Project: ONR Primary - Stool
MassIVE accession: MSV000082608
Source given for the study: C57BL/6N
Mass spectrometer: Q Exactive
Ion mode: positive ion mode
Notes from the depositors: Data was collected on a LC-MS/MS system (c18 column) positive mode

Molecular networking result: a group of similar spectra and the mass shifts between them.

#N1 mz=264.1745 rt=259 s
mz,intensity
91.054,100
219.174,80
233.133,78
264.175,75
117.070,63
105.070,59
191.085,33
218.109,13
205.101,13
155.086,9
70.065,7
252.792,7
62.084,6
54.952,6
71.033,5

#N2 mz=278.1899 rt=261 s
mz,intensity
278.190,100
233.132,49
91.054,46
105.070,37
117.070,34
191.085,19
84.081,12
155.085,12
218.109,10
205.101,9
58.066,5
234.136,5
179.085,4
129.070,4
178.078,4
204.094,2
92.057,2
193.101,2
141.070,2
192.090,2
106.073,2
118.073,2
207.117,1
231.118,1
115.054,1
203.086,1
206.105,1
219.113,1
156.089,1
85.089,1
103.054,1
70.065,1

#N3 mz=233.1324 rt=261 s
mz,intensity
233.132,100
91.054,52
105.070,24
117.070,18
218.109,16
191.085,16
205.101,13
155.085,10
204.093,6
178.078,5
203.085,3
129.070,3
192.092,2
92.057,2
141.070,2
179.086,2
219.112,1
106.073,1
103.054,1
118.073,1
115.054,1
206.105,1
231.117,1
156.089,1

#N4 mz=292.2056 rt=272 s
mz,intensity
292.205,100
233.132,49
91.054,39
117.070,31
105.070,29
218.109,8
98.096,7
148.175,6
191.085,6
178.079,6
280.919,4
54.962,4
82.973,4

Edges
N4 - N2: 14.016 (+CH2)
N2 - N3: 45.058 (+C2H7N)
N2 - N1: 14.015 (+CH2)

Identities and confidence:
N2: Putatively Amitriptyline (C20H23N, [M+H]+): CN(C)CCC=C1c2ccccc2CCc2ccccc21. (Dibenzocycloheptenes)
N4: Ion C21H26N+, likely [M+H]+ of C21H25N; structure open. Likely class: Dibenzocycloheptenes. Confidence 0.96.
N3: Ion formula C18H17+; adduct and structure open. Co-elutes with N1, which gives this ion as a fragment: possibly formed in the source.
N1: Ion formula C19H22N+; adduct and structure open. Likely class: Dibenzocycloheptenes.
